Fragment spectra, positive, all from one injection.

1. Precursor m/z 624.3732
mass 51.0257, height 4; mass 54.0222, height 5; mass 58.8983, height 4; mass 69.9556, height 4; mass 70.0656, height 57, id C4H8N+; mass 72.0150, height 4; mass 72.0811, height 32, id C4H10N+; mass 83.0609, height 7, id C4H7N2+; mass 84.0449, height 6, id C4H6NO+; mass 86.0966, height 19, id C5H12N+; mass 115.9652, height 5; mass 140.0709, height 14, id C7H10NO2+; mass 169.1337, height 88, id C9H17N2O+; mass 184.1085, height 20, id C8H14N3O2+; mass 185.0929, height 12, id C8H13N2O3+; mass 197.1287, height 100, id C10H17N2O2+; mass 199.1075, height 7, id C9H15N2O3+; mass 211.1082, height 6, id C10H15N2O3+; mass 212.1033, height 19, id C9H14N3O3+; mass 228.1333, height 6; mass 230.1140, height 12, id C9H16N3O4+; mass 268.2054, height 5, id C19H26N+; mass 292.1294, height 9, id C14H18N3O4+; mass 296.1974, height 52, id C15H26N3O3+; mass 298.1788, height 6, id C15H20N7+; mass 307.1418, height 6; mass 309.1560, height 7, id C14H21N4O4+; mass 310.1418, height 11, id C15H16N7O+; mass 381.2149, height 6; mass 395.2647, height 7; mass 409.2090, height 12, id C19H29N4O6+; mass 424.2619, height 6; mass 475.2636, height 6
Annotation?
Likely formula C29H49N7O8 ([M+H]+, ion C29H50N7O8+). Likely class: Carboxylic acids and derivatives. (p = 0.95). Eluted at 4.2 min.
Candidates for C29H49N7O8 [M+H]+, with the chance of each: 13% CC(C)C1NC(=O)C(C(C)C)NC(=O)C(C(C)C)NC(=O)C2CCCN2C(=O)C(C(C)O)NC(=O)C(CCC(N)=O)NC1=O (in silico) | 87% not listed

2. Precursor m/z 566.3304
mass 70.0655, height 100, id C4H8N+; mass 84.0446, height 14, id C4H6NO+; mass 86.0966, height 27, id C5H12N+; mass 101.0711, height 35, id C4H9N2O+; mass 115.0868, height 18, id C5H11N2O+; mass 154.1590, height 10, id C10H20N+; mass 183.1494, height 17, id C10H19N2O+; mass 198.0879, height 4, id C8H12N3O3+; mass 198.1235, height 11, id C9H16N3O2+; mass 200.1393, height 4, id C9H18N3O2+; mass 211.1436, height 12, id C11H19N2O2+; mass 225.0988, height 4, id C9H13N4O3+; mass 226.0826, height 8, id C9H12N3O4+; mass 226.1188, height 58, id C10H16N3O3+; mass 228.1352, height 3; mass 243.1095, height 12, id C9H15N4O4+; mass 243.1453, height 7, id C10H19N4O3+; mass 251.2123, height 6, id C15H27N2O+; mass 312.1670, height 6, id C13H22N5O4+; mass 321.1924, height 7, id C16H25N4O3+; mass 323.1353, height 6, id C14H19N4O5+; mass 339.2030, height 5, id C16H27N4O4+; mass 340.1620, height 42, id C14H22N5O5+; mass 356.1909, height 4; mass 408.2259, height 6; mass 425.2516, height 13, id C19H33N6O5+; mass 436.2180, height 4; mass 453.2462, height 39, id C20H33N6O6+; mass 521.3085, height 3; mass 538.3351, height 15, id C25H44N7O6+; mass 566.3319, height 6, id precursor
Annotation?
Likely formula C26H43N7O7 ([M+H]+, ion C26H44N7O7+). Likely class: Carboxylic acids and derivatives. (p = 0.99). Eluted at 3.4 min.

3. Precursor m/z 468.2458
mass 70.0655, height 100, id C4H8N+; mass 84.0446, height 23, id C4H6NO+; mass 86.0966, height 16, id C5H12N+; mass 98.0602, height 4, id C5H8NO+; mass 101.0711, height 68, id C4H9N2O+; mass 115.0867, height 24, id C5H11N2O+; mass 129.0659, height 4; mass 183.1494, height 20, id C10H19N2O+; mass 193.1337, height 5, id C11H17N2O+; mass 198.1242, height 12, id C9H16N3O2+; mass 209.0927, height 3; mass 211.1444, height 15, id C11H19N2O2+; mass 226.1189, height 57, id C10H16N3O3+; mass 230.1135, height 5, id C9H16N3O4+; mass 240.0980, height 4; mass 241.0820, height 6, id C10H13N2O5+; mass 243.1339, height 3; mass 258.1087, height 13, id C10H16N3O5+; mass 276.1711, height 3; mass 321.1924, height 9, id C16H25N4O3+; mass 327.1663, height 5, id C14H23N4O5+; mass 338.1348, height 4, id C15H20N3O6+; mass 339.2032, height 13, id C16H27N4O4+; mass 355.1618, height 41, id C15H23N4O6+; mass 440.2505, height 12, id C20H34N5O6+; mass 468.2459, height 28, id precursor
Best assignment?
Likely formula C21H33N5O7 ([M+H]+, ion C21H34N5O7+). Likely class: Carboxylic acids and derivatives. (p = 0.99). Eluted at 3.1 min.

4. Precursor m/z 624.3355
mass 70.0656, height 100, id C4H8N+; mass 72.0811, height 6, id C4H10N+; mass 84.0446, height 6, id C4H6NO+; mass 86.0966, height 16, id C5H12N+; mass 101.0711, height 11, id C4H9N2O+; mass 115.0868, height 37, id C5H11N2O+; mass 138.1279, height 12, id C9H16N+; mass 143.1182, height 7, id C7H15N2O+; mass 183.1123, height 3; mass 198.1240, height 15, id C9H16N3O2+; mass 209.0925, height 5, id C10H13N2O3+; mass 211.1080, height 4; mass 226.1190, height 76, id C10H16N3O3+; mass 240.0980, height 3; mass 241.0827, height 3; mass 243.1456, height 4; mass 258.1085, height 6, id C10H16N3O5+; mass 286.1393, height 3; mass 327.1670, height 4; mass 338.1362, height 5; mass 355.1618, height 37, id C15H23N4O6+; mass 372.1873, height 4, id C15H26N5O6+; mass 426.2343, height 3; mass 454.2307, height 13, id C20H32N5O7+; mass 511.2557, height 3; mass 596.3417, height 7, id C27H46N7O8+; mass 624.3384, height 3, id precursor
Annotation?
Likely formula C28H45N7O9 ([M+H]+, ion C28H46N7O9+). Likely class: Carboxylic acids and derivatives. (p = 1.00). Eluted at 3.2 min.
Candidates for C28H45N7O9 [M+H]+, with the chance of each: 12% CCC(C)C1NC(=O)CNC(=O)C(C(C)C)NC(=O)C(CCC(=O)O)NC(=O)C(CCC(N)=O)NC(=O)C2CCCN2C1=O (in silico) | 88% not listed

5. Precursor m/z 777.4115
mass 70.0656, height 6, id C4H8N+; mass 86.0968, height 6, id C5H12N+; mass 91.8653, height 7; mass 169.1180, height 4; mass 211.1060, height 8; mass 248.1009, height 5, id C10H15N3NaO3+; mass 307.1756, height 16, id C14H27O7+; mass 308.1592, height 7; mass 336.9117, height 5; mass 349.1488, height 6; mass 390.2111, height 64; mass 391.1960, height 9; mass 411.3236, height 5; mass 418.2073, height 13; mass 419.1914, height 11; mass 436.2184, height 37; mass 519.2542, height 66; mass 547.2503, height 19; mass 565.2612, height 37; mass 618.3248, height 8; mass 664.3255, height 23; mass 777.4135, height 100, id precursor
What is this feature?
Likely formula C34H58N8O11 ([M+Na]+, ion C34H58N8NaO11+). (p = 0.93). Eluted at 3.2 min.

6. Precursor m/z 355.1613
mass 70.0655, height 100, id C4H8N+; mass 72.0811, height 9, id C4H10N+; mass 84.0446, height 9, id C4H6NO+; mass 86.0966, height 8, id C5H12N+; mass 101.0711, height 5, id C4H9N2O+; mass 102.0550, height 3; mass 115.0867, height 35, id C5H11N2O+; mass 198.1238, height 17, id C9H16N3O2+; mass 226.1189, height 58, id C10H16N3O3+; mass 240.0986, height 3; mass 241.0825, height 6, id C10H13N2O5+; mass 258.1087, height 8, id C10H16N3O5+; mass 338.1351, height 3; mass 355.1617, height 19, id precursor
Which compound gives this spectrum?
The ion is C15H23N4O6+. (p = 0.98) May be an in-source fragment of scan 4. Eluted at 3.2 min.

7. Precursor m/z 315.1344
mass 57.0705, height 12, id C4H9+; mass 85.0650, height 9, id C5H9O+; mass 157.0763, height 22, id C10H9N2+; mass 185.0711, height 4, id C11H9N2O+; mass 203.0817, height 100, id C11H11N2O2+; mass 231.0770, height 8, id C12H11N2O3+; mass 315.1347, height 8, id precursor
Which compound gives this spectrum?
Likely formula C17H18N2O4 ([M+H]+, ion C17H19N2O4+). (p = 0.71). Eluted at 4.0 min.

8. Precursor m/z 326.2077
mass 70.0655, height 100, id C4H8N+; mass 98.0602, height 7, id C5H8NO+; mass 126.0551, height 9, id C6H8NO2+; mass 195.1130, height 4, id C10H15N2O2+; mass 229.1550, height 80, id C11H21N2O3+; mass 326.2079, height 43, id precursor
Which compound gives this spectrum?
The ion is C16H28N3O4+. Likely class: Polypeptides. (p = 1.00). Eluted at 3.4 min.

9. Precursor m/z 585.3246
mass 70.0655, height 100, id C4H8N+; mass 72.0811, height 13, id C4H10N+; mass 84.0445, height 5, id C4H6NO+; mass 86.0965, height 5, id C5H12N+; mass 101.0711, height 6, id C4H9N2O+; mass 115.0867, height 36, id C5H11N2O+; mass 129.0659, height 3; mass 132.1021, height 5, id C6H14NO2+; mass 183.1130, height 3; mass 198.1239, height 16, id C9H16N3O2+; mass 201.1235, height 5, id C9H17N2O3+; mass 209.0924, height 4; mass 226.1189, height 60, id C10H16N3O3+; mass 230.1141, height 3; mass 240.0982, height 5, id C10H14N3O4+; mass 241.0821, height 3; mass 258.1086, height 6, id C10H16N3O5+; mass 355.1617, height 29, id C15H23N4O6+; mass 426.2351, height 4; mass 454.2303, height 13, id C20H32N5O7+; mass 585.3256, height 8, id precursor
Annotation?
Likely formula C26H44N6O9 ([M+H]+, ion C26H45N6O9+). (p = 1.00). Eluted at 3.2 min.

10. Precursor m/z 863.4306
mass 70.0655, height 97, id C4H8N+; mass 71.9576, height 4; mass 72.0814, height 7, id C4H10N+; mass 86.0966, height 9, id C5H12N+; mass 87.0556, height 5, id C3H7N2O+; mass 120.0807, height 36, id C8H10N+; mass 141.1023, height 43, id C7H13N2O+; mass 169.0975, height 45, id C8H13N2O2+; mass 183.1502, height 5, id C10H19N2O+; mass 199.1080, height 27, id C9H15N2O3+; mass 217.1336, height 19, id C13H17N2O+; mass 219.1500, height 7, id C13H19N2O+; mass 223.1074, height 11, id C11H15N2O3+; mass 227.1032, height 100, id C10H15N2O4+; mass 245.1293, height 19, id C14H17N2O2+; mass 257.7320, height 5; mass 316.1674, height 5; mass 326.1724, height 31; mass 351.2200, height 5; mass 489.2138, height 6; mass 548.2736, height 8; mass 580.0834, height 6; mass 755.1928, height 6
What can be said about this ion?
Likely formula C43H58N8O11 ([M+H]+, ion C43H59N8O11+). Likely class: Polypeptides. (p = 0.95). Eluted at 3.7 min.

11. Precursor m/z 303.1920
mass 72.0812, height 30, id C4H10N+; mass 86.0966, height 30, id C5H12N+; mass 132.1021, height 29, id C6H14NO2+; mass 144.1021, height 100, id C7H14NO2+; mass 172.0969, height 15, id C8H14NO3+
Which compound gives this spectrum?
Likely formula C14H26N2O5 ([M+H]+, ion C14H27N2O5+). (p = 0.96). Eluted at 3.1 min.

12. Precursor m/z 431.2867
mass 60.0449, height 18, id C2H6NO+; mass 70.0656, height 12, id C4H8N+; mass 72.0812, height 74, id C4H10N+; mass 86.0966, height 100, id C5H12N+; mass 120.0808, height 3; mass 132.1021, height 22, id C6H14NO2+; mass 173.1284, height 27, id C8H17N2O2+; mass 183.1495, height 7, id C10H19N2O+; mass 185.1651, height 93, id C10H21N2O+; mass 201.1235, height 32, id C9H17N2O3+; mass 213.1603, height 46, id C11H21N2O2+; mass 219.1343, height 81, id C9H19N2O4+; mass 219.1559, height 4; mass 221.0926, height 5, id C11H13N2O3+; mass 300.1916, height 13, id C14H26N3O4+; mass 314.2082, height 6, id C15H28N3O4+; mass 413.2769, height 5, id C20H37N4O5+
Which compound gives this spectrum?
Likely formula C20H38N4O6 ([M+H]+, ion C20H39N4O6+). Likely class: Polypeptides. (p = 0.94). Eluted at 3.1 min.

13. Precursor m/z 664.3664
mass 70.0655, height 85, id C4H8N+; mass 86.0967, height 54, id C5H12N+; mass 87.1001, height 6; mass 91.8690, height 4; mass 112.0873, height 4; mass 115.0868, height 6, id C5H11N2O+; mass 126.0553, height 4, id C6H8NO2+; mass 175.1191, height 5, id C6H15N4O2+; mass 183.1141, height 5; mass 195.1136, height 4; mass 200.1403, height 10, id C9H18N3O2+; mass 201.1235, height 6, id C9H17N2O3+; mass 201.1428, height 8; mass 228.1353, height 7, id C10H18N3O3+; mass 229.1204, height 4; mass 229.1551, height 59, id C11H21N2O3+; mass 297.1149, height 3; mass 311.1732, height 4; mass 326.1691, height 5; mass 326.2079, height 100, id C16H28N3O4+; mass 339.1647, height 4; mass 517.3301, height 3
What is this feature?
Likely formula C31H49N7O9 ([M+H]+, ion C31H50N7O9+). Likely class: Polypeptides. (p = 0.93). Eluted at 3.4 min.

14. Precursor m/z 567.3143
mass 70.0655, height 100, id C4H8N+; mass 72.0812, height 8, id C4H10N+; mass 84.0446, height 15, id C4H6NO+; mass 86.0966, height 14, id C5H12N+; mass 98.0603, height 3; mass 101.0711, height 50, id C4H9N2O+; mass 115.0868, height 25, id C5H11N2O+; mass 129.0661, height 3; mass 140.1435, height 8, id C9H18N+; mass 183.1493, height 20, id C10H19N2O+; mass 195.0767, height 4; mass 198.1241, height 15, id C9H16N3O2+; mass 209.0921, height 5, id C10H13N2O3+; mass 211.1440, height 15, id C11H19N2O2+; mass 213.0871, height 3; mass 226.1189, height 79, id C10H16N3O3+; mass 229.1179, height 4; mass 230.1139, height 7, id C9H16N3O4+; mass 237.1962, height 6, id C14H25N2O+; mass 240.0981, height 6, id C10H14N3O4+; mass 241.0825, height 6, id C10H13N2O5+; mass 258.1088, height 16, id C10H16N3O5+; mass 321.1927, height 7, id C16H25N4O3+; mass 327.1673, height 5, id C14H23N4O5+; mass 338.1352, height 4, id C15H20N3O6+; mass 339.1667, height 4, id C15H23N4O5+; mass 339.2039, height 7, id C16H27N4O4+; mass 340.1502, height 5, id C15H22N3O6+; mass 355.1617, height 60, id C15H23N4O6+; mass 357.1770, height 7, id C15H25N4O6+; mass 426.2351, height 6, id C19H32N5O6+; mass 440.2530, height 6; mass 454.2303, height 22, id C20H32N5O7+; mass 468.2457, height 29, id C21H34N5O7+; mass 539.3198, height 16, id C25H43N6O7+; mass 567.3136, height 9, id precursor
Identity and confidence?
Likely formula C26H42N6O8 ([M+H]+, ion C26H43N6O8+). Likely class: Carboxylic acids and derivatives. (p = 0.99). Eluted at 3.1 min.

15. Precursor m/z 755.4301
mass 70.0656, height 100, id C4H8N+; mass 72.0812, height 10, id C4H10N+; mass 84.0447, height 3; mass 86.0966, height 9, id C5H12N+; mass 101.0711, height 6, id C4H9N2O+; mass 115.0868, height 39, id C5H11N2O+; mass 132.1021, height 4, id C6H14NO2+; mass 143.1182, height 4, id C7H15N2O+; mass 198.1240, height 16, id C9H16N3O2+; mass 201.1234, height 4; mass 209.0923, height 3; mass 226.1190, height 67, id C10H16N3O3+; mass 240.0979, height 3; mass 258.1087, height 7, id C10H16N3O5+; mass 338.1347, height 3; mass 355.1619, height 30; mass 454.2304, height 8; mass 585.3248, height 8, id C26H45N6O9+
Which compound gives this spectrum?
Likely formula C34H58N8O11 ([M+H]+, ion C34H59N8O11+). (p = 0.97). Eluted at 3.2 min.

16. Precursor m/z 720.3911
mass 70.0656, height 56, id C4H8N+; mass 84.0811, height 12, id C5H10N+; mass 86.0967, height 24, id C5H12N+; mass 91.8672, height 6; mass 121.9820, height 6; mass 175.0875, height 14, id C10H11N2O+; mass 184.8983, height 6; mass 217.1180, height 16; mass 218.1209, height 10; mass 221.0924, height 18, id C11H13N2O3+; mass 222.0949, height 9; mass 333.1909, height 37; mass 361.1859, height 13; mass 379.1983, height 37, id C18H27N4O5+; mass 462.2335, height 41; mass 490.2286, height 13; mass 508.2375, height 44; mass 515.3426, height 7, id C23H48N4NaO7+; mass 607.3104, height 20; mass 720.3918, height 100, id precursor
Annotation?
Likely formula C32H55N7O10 ([M+Na]+, ion C32H55N7NaO10+). (p = 0.95). Eluted at 3.1 min.

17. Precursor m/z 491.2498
mass 70.0655, height 100, id C4H8N+; mass 72.0812, height 20, id C4H10N+; mass 91.8661, height 12; mass 165.8332, height 7; mass 166.0866, height 10, id C9H12NO2+; mass 199.1077, height 65, id C9H15N2O3+; mass 201.1228, height 11, id C9H17N2O3+; mass 227.1024, height 89, id C10H15N2O4+; mass 265.1550, height 8, id C14H21N2O3+; mass 326.1715, height 24, id C15H24N3O5+; mass 424.7692, height 7; mass 481.1237, height 7; mass 491.2527, height 8, id precursor
Best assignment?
Likely formula C24H34N4O7 ([M+H]+, ion C24H35N4O7+). Likely class: Polypeptides. (p = 0.99). Eluted at 3.9 min.
Candidates for C24H34N4O7 [M+H]+, with the chance of each: 22% CC(C)C(NC(=O)C(CCC(=O)O)NC(=O)C1CCCN1)C(=O)NC(Cc1ccccc1)C(=O)O (in silico) | 78% not listed

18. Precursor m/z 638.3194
mass 70.0655, height 100, id C4H8N+; mass 72.0812, height 12, id C4H10N+; mass 84.0446, height 3; mass 102.0551, height 12, id C4H8NO2+; mass 120.0809, height 39, id C8H10N+; mass 166.0865, height 13, id C9H12NO2+; mass 183.1131, height 7, id C9H15N2O2+; mass 199.1079, height 29, id C9H15N2O3+; mass 201.1234, height 9, id C9H17N2O3+; mass 217.1339, height 28, id C13H17N2O+; mass 227.1028, height 54, id C10H15N2O4+; mass 229.1185, height 4; mass 245.1288, height 24, id C14H17N2O2+; mass 326.1717, height 14, id C15H24N3O5+; mass 374.1715, height 23, id C19H24N3O5+; mass 445.2448, height 7, id C23H33N4O5+; mass 473.2394, height 7, id C24H33N4O6+; mass 491.2509, height 4, id C24H35N4O7+; mass 638.3179, height 4, id precursor
Which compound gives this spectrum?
Likely formula C33H43N5O8 ([M+H]+, ion C33H44N5O8+). (p = 1.00). Eluted at 3.6 min.
Candidates for C33H43N5O8 [M+H]+, with the chance of each: 19% CC(C)C(NC(=O)C(CCC(=O)O)NC(=O)C1CCCN1C(=O)C(N)Cc1ccccc1)C(=O)NC(Cc1ccccc1)C(=O)O (in silico) | 81% not listed

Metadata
Source given for the study: Bacteria
Mass spectrometer: Q Exactive
Strain: JB232
Title: Cheese culture extracts 20190516
